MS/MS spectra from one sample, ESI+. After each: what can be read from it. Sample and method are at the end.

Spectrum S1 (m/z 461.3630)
165.0913:999[C10H13O2+] 81.0701:277[C6H9+] 95.0856:201[C7H11+] 119.0859:154[C9H11+] 109.1014:153[C8H13+] 166.0948:128 205.1226:126[C13H17O2+] 69.0702:122[C5H9+] 123.1170:103[C9H15+] 191.1070:81[C12H15O2+] 151.0752:80[C9H11O2+] 135.0808:71[C9H11O+] 83.0857:70[C6H11+] 177.0912:68[C11H13O2+] 203.1071:64[C13H15O2+] 137.1328:60[C10H17+] 57.0704:59[C4H9+] 135.1172:57[C10H15+]
Assignment: Ion formula C29H49O4+; adduct and structure open. Likely class: Prenol lipids. (p = 1.00). Eluted at 5.5 min.

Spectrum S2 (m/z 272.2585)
62.0605:999[C2H8NO+] 272.2587:401[C16H34NO2+ (precursor)] 90.9767:337 230.2482:204[C14H32NO+] 57.0704:168[C4H9+] 85.1014:131[C6H13+] 255.2322:131[C16H31O2+] 95.0855:121[C7H11+] 113.0964:118[C7H13O+] 69.0703:111[C5H9+] 192.1387:98 254.2477:93[C16H32NO+] 91.8922:85 71.0859:85[C5H11+] 97.1013:84[C7H13+] 109.1014:75[C8H13+] 83.0858:57[C6H11+] 81.0702:55[C6H9+]
Assignment: N-acylethanolamine; NAE 14:0; C16H33NO2; [M+H]+. Eluted at 5.5 min.

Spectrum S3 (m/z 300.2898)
300.2897:999[C18H38NO2+ (precursor)] 104.0706:389[C4H10NO2+] 58.0656:284[C3H8N+] 57.0703:110[C4H9+] 71.0858:71[C5H11+] 85.1013:42[C6H13+] 105.0740:15 59.0689:9 102.0549:8
Assignment: Ion formula C18H38NO2+; adduct and structure open. (p = 1.00). Eluted at 5.0 min.

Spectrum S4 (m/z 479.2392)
433.2329:999[C23H33N2O6+] 165.0913:299[C10H13O2+] 434.2361:258 149.0964:131[C10H13O+] 81.0701:98[C6H9+] 90.0550:66[C3H8NO2+] 95.0855:66[C7H11+] 109.1013:50[C8H13+] 189.1277:49[C13H17O+] 166.0945:46 89.0596:46[C4H9O2+] 184.0738:43 69.0702:42[C5H9+] 119.0856:42[C9H11+] 99.0806:39 417.3103:39 93.0699:35 149.1328:34
Assignment: Ion C24H35N2O8+; neutral C24H34N2O8, RDBE 9; structure open. Eluted at 4.8 min.

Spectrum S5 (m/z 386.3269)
85.0286:999[C4H5O2+] 386.3271:327[C22H44NO4+ (precursor)] 341.3166:227 159.1492:224 86.0966:140[C5H12N+] 142.1228:129[C8H16NO+] 60.0813:100[C3H10N+] 318.2105:99 109.1015:89[C8H13+] 163.0750:82[C10H11O2+] 317.2072:75 71.0859:69[C5H11+] 95.0856:69[C7H11+] 76.0397:65[C2H6NO2+] 149.0964:63[C10H13O+] 138.8516:55 57.0704:54[C4H9+] 170.1021:52
Assignment: Ion formula C22H44NO4+; adduct and structure open. Likely class: Fatty Acyls. (p = 0.98). Eluted at 5.3 min.

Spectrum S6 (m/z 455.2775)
155.0106:999[C3H8O5P+] 98.9843:365[H4O4P+] 149.0965:107[C10H13O+] 229.0471:107[C6H14O7P+] 173.0212:88[C3H10O6P+] 81.0701:73[C6H9+] 165.0913:66[C10H13O2+] 97.1013:60[C7H13+] 83.0857:58[C6H11+] 95.0856:57[C7H11+] 57.0704:54[C4H9+] 69.0702:53[C5H9+] 111.1172:45[C8H15+] 156.0138:43 357.1476:39 121.1013:38 91.8926:35 90.9767:34
Assignment: Likely formula C21H43O8P ([M+H]+, ion C21H44O8P+). Likely class: Glycerophospholipids. (p = 0.95). Eluted at 5.4 min.

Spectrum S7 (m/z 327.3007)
145.1339:999[C7H17N2O+] 149.0602:329 86.0967:325[C5H12N+] 128.1074:297[C7H14NO+] 327.3009:260[C19H39N2O2+ (precursor)] 98.9843:214 197.1179:176 293.2111:147 69.0703:132[C5H9+] 107.0858:131[C8H11+] 81.0702:112[C6H9+] 95.0856:103[C7H11+] 133.1015:100[C10H13+] 139.1120:95[C9H15O+] 89.0598:92 57.0705:84[C4H9+] 93.0701:81[C7H9+] 285.2905:79[C17H37N2O+]
Assignment: Likely formula C19H38N2O2 ([M+H]+, ion C19H39N2O2+). Likely class: Carboximidic acids and derivatives. (p = 0.92). Eluted at 5.1 min.
Structure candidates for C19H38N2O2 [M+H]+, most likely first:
- CCCCCCCCCCCC(=O)NCCCCCNC(C)=O (in silico): 20%
- something else: 80%

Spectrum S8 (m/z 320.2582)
121.0651:999[C8H9O+] 320.2564:899[C20H34NO2+ (precursor)] 138.0918:411[C8H12NO+] 95.0857:130[C7H11+] 281.2592:92 122.0686:88 57.0704:71[C4H9+] 81.0701:59[C6H9+] 80.9481:53 109.1013:53[C8H13+] 193.8978:46 83.0857:44[C6H11+] 62.0606:43 123.1172:42 69.0703:42 91.0546:40[C7H7+] 165.0770:35 224.1195:34
Assignment: Level 3: C20H33NO2 | [M+H]+ | N(CCc1ccc(O)cc1)C(=O)CCCCCCCCCCC or isomer Branching and double-bond position are not determined by this spectrum. Eluted at 5.6 min.

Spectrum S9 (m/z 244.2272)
62.0605:999[C2H8NO+] 227.2005:181[C14H27O2+] 244.2271:131[C14H30NO2+ (precursor)] 95.0856:119[C7H11+] 191.1796:91[C14H23+] 109.1013:86[C8H13+] 57.0703:65[C4H9+] 151.1485:62[C11H19+] 71.0858:49[C5H11+] 83.0857:43[C6H11+] 123.1172:43[C9H15+] 121.1014:43[C9H13+] 69.0702:40[C5H9+] 226.2166:36 81.0700:36 228.2039:35 135.1172:34 85.1014:33
Assignment: NAE 12:0, C14H29NO2, [M+H]+; N-acylethanolamine by its class-specific fragments. The spectrum gives chain length, not branching or attachment site. Eluted at 4.9 min.

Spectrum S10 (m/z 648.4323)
103.0391:999[C4H7O3+] 87.0442:496[C4H7O2+] 71.0859:223[C5H11+] 89.0598:184[C4H9O2+] 291.2321:157[C19H31O2+] 131.0706:143[C6H11O3+] 85.1013:132[C6H13+] 247.2059:129[C17H27O+] 121.0650:114[C8H9O+] 133.0863:106[C6H13O3+] 147.0655:104[C6H11O4+] 57.0704:96[C4H9+] 175.0968:93[C8H15O4+] 147.0808:66[C10H11O+] 165.0912:63[C10H13O2+] 59.0496:49 104.0425:42 135.0807:39[C9H11O+]
Assignment: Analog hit: Nonoxynol-9 | CCCCCCCCCc1ccc(OCCOCCOCCOCCOCCOCCOCCOCCOCCO)cc1 | [M+NH4]+ | delta +13.9793 | +O -H2. (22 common, 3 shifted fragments) Likely C33H58O11, observed as [M+NH4]+. Likely change: CH2 oxidized to a carbonyl. Treat the relationship as a lead only. Eluted at 5.9 min.

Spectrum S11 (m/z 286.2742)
62.0605:999[C2H8NO+] 286.2741:200[C17H36NO2+ (precursor)] 269.2479:164[C17H33O2+] 95.0858:129[C7H11+] 123.1173:91[C9H15+] 109.1015:86[C8H13+] 69.0703:78[C5H9+] 81.0703:61[C6H9+] 97.1017:54[C7H13+] 57.0705:52[C4H9+] 180.0812:52 97.0650:46[C6H9O+] 181.0888:46 137.1332:46[C10H17+] 83.0859:43[C6H11+] 246.1252:38 71.0860:37 101.0601:36
Assignment: [M+H]+ of NAE 15:0, C17H35NO2 (rule-based lipid annotation). Branching and the place of the chain on the backbone are not determined. Eluted at 5.8 min.

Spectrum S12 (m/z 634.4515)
89.0599:999[C4H9O2+] 133.0862:550[C6H13O3+] 85.1014:268[C6H13+] 71.0859:254[C5H11+] 87.0443:223[C4H7O2+] 291.2321:209[C19H31O2+] 339.1904:190 121.0650:167[C8H9O+] 224.0658:139 335.1339:131 247.2062:130[C17H27O+] 57.0705:124[C4H9+] 91.8922:108 344.8527:94 434.6881:93 443.5320:91 119.0496:89[C8H7O+] 176.8122:88
Assignment: Tentative: Nonoxynol-9 (C33H60O10, [M+NH4]+), CCCCCCCCCc1ccc(OCCOCCOCCOCCOCCOCCOCCOCCOCCO)cc1, or a close isomer. Class: Benzenoids / Phenol ethers. Eluted at 5.8 min.

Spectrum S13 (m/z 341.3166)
159.1494:999[C8H19N2O+] 86.0966:728[C5H12N+] 142.1230:444[C8H16NO+] 341.3167:376[C20H41N2O2+ (precursor)] 285.2905:150[C17H37N2O+] 268.2637:149[C17H34NO+] 160.1528:108 90.9768:105 163.0757:96 105.0339:79[C7H5O+] 81.0702:72[C6H9+] 95.0860:56[C7H11+] 143.1267:55 109.1013:49[C8H13+] 69.0704:45[C5H9+] 324.3266:42 107.0859:35 83.0857:32
Assignment: Likely formula C20H40N2O2 ([M+H]+, ion C20H41N2O2+). Likely class: Carboximidic acids and derivatives. (p = 0.96). Eluted at 5.3 min.
Structure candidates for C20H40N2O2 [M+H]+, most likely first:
- CCCCCCCCCCCC(=O)NCCCCCNC(=O)CC (in silico): 13%
- something else: 87%

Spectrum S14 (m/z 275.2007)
275.2006:999[C18H27O2+ (precursor)] 133.1015:452[C10H13+] 119.0857:336[C9H11+] 91.0542:325[C7H7+] 147.1171:302[C11H15+] 105.0701:274[C8H9+] 81.0700:234[C6H9+] 93.0699:217[C7H9+] 95.0858:194[C7H11+] 83.0858:162[C6H11+] 131.0861:156[C10H11+] 73.0652:154[C4H9O+] 159.1171:139[C12H15+] 107.0859:139[C8H11+] 121.1015:136[C9H13+] 145.1019:133[C11H13+] 257.1902:130[C18H25O+] 67.0547:129[C5H7+]
Assignment: Precursor ion composition C18H27O2+; no structure assigned. Eluted at 4.7 min.

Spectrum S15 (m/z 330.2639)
81.0701:999[C6H9+] 277.2162:759[C18H29O2+] 95.0856:606[C7H11+] 67.0546:549[C5H7+] 149.0600:526[C9H9O2+] 109.1014:517[C8H13+] 295.2267:487[C18H31O3+] 149.1326:472[C11H17+] 195.1384:459 279.2322:444 121.1014:433[C9H13+] 93.0699:425[C7H9+] 139.1121:406 135.1171:401[C10H15+] 83.0858:354[C6H11+] 69.0702:353[C5H9+] 107.0857:329[C8H11+] 97.1013:309[C7H13+]
Assignment: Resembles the [M+NH4]+ spectrum of Protolichesterinic acid (C=C1C(=O)OC(CCCCCCCCCCCCC)C1C(=O)O, m/z 342.2639); the precursor differs by -C. (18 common, 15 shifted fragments) So [M+NH4]+ of C18H32O4. Treat the relationship as a lead only. Eluted at 4.8 min.

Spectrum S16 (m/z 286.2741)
286.2744:999[C17H36NO2+ (precursor)] 104.0707:188 58.0657:100 201.0552:73 71.0859:61[C5H11+] 81.0701:58[C6H9+] 57.0704:56[C4H9+] 95.0857:51[C7H11+] 113.0963:45[C7H13O+] 85.1014:43[C6H13+] 69.0703:36[C5H9+] 121.1014:36[C9H13+] 251.1999:36 109.1015:30[C8H13+] 83.0856:29[C6H11+] 123.1173:28[C9H15+] 107.0856:24[C8H11+] 135.1170:24[C10H15+]
Assignment: Ion formula C17H36NO2+; adduct and structure open. (p = 0.98). Eluted at 4.7 min.

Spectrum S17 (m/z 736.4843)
103.0391:999[C4H7O3+] 87.0442:392[C4H7O2+] 89.0598:264[C4H9O2+] 71.0859:233[C5H11+] 133.0863:151[C6H13O3+] 85.1014:135[C6H13+] 57.0704:127[C4H9+] 131.0707:125[C6H11O3+] 121.0651:116[C8H9O+] 291.2320:109[C19H31O2+] 247.2057:108[C17H27O+] 147.0655:95[C6H11O4+] 147.0808:75[C10H11O+] 73.0287:61[C3H5O2+] 165.0913:53[C10H13O2+] 59.0498:52[C3H7O+] 175.0971:37 292.2359:32
Assignment: Likely formula C37H66O13 ([M+NH4]+, ion C37H70NO13+). Likely class: Phenol ethers. (p = 0.99). Eluted at 5.8 min.
Structure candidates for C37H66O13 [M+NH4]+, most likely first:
- CCCCCCCCCc1ccc(OCCOCCOCCOCCOCCOCCOCCOCCOCCOCCOCC(=O)O)cc1: 45%
- CCC(C)CCC(CC)c1ccc(OCCOCCOCCOCCOCCOCCOCCOCCOCCOCCOCC(=O)O)cc1: 7%
- something else: 48%

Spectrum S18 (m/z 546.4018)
89.0599:999 133.0863:514 121.0651:402[C8H9O+] 71.0859:362[C5H11+] 291.2319:292[C19H31O2+] 85.1013:256[C6H13+] 177.1124:243 165.0913:235[C10H13O2+] 57.0704:196[C4H9+] 247.2054:139[C17H27O+] 209.1176:124[C12H17O3+] 104.1072:103 80.9481:102 147.0807:100[C10H11O+] 403.2334:82[C20H35O8+] 342.2093:78 542.3359:77 87.0442:74[C4H7O2+]
Assignment: Likely formula C29H52O8 ([M+NH4]+, ion C29H56NO8+). Likely class: Phenol ethers. (p = 0.96). Eluted at 5.9 min.
Structure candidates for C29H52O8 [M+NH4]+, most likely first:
- CCCCCCCCCc1ccc(OCCOCCOCCOCCOCCOCCOCCO)cc1: 49%
- CCCCCCC(C)(C)c1ccc(OCCOCCOCCOCCOCCOCCOCCO)cc1: 6%
- CCC(C)CCC(CC)c1ccc(OCCOCCOCCOCCOCCOCCOCCO)cc1: 5%
- CC(C)CCCCCCc1ccc(OCCOCCOCCOCCOCCOCCOCCO)cc1: 3%
- something else: 37%

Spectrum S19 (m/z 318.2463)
136.0795:999[C5H14NOS+] 118.0687:671[C5H12NS+] 300.2358:599[C17H34NOS+] 270.2430:579[C16H32NO2+] 101.0421:426[C5H9S+] 70.0655:418[C4H8N+] 90.0373:222[C3H8NS+] 71.0495:139[C4H7O+] 301.2384:135 119.0527:131[C5H11OS+] 318.2464:123[C17H36NO2S+ (precursor)] 271.2466:91 95.0857:85[C7H11+] 60.0449:83[C2H6NO+] 57.0704:64[C4H9+] 55.0548:53[C4H7+] 81.0702:45[C6H9+] 137.0830:44
Assignment: Likely formula C17H35NO2S ([M+H]+, ion C17H36NO2S+). (p = 1.00). Eluted at 5.4 min.
Structure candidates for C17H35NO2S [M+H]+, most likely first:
- N-(1-hydroxy-4-methylsulfanylbutan-2-yl)dodecanamide, CCCCCCCCCCCC(=O)NC(CO)CCSC: 23%
- something else: 77%

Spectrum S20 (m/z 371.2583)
147.1171:999[C11H15+] 268.2635:837 325.2525:830[C23H33O+] 145.1015:427[C11H13+] 371.2580:331[C24H35O3+ (precursor)] 269.2674:198 353.2475:197[C24H33O2+] 199.1485:197[C15H19+] 326.2558:181 90.9767:155 133.1015:142[C10H13+] 95.0855:133[C7H11+] 211.1486:126[C16H19+] 109.1013:124[C8H13+] 148.1204:123 309.2581:120[C23H33+] 105.0701:116[C8H9+] 81.0700:112[C6H9+]
Assignment: Ion formula C24H35O3+; adduct and structure open. Likely class: Steroids and steroid derivatives. (p = 1.00). Eluted at 4.8 min.

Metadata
Sample origin: Homo sapiens
Acquired on: Q Exactive
Study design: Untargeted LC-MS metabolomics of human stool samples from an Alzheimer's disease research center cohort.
Material: stool
Study: U19 Stanford ADRC Samples
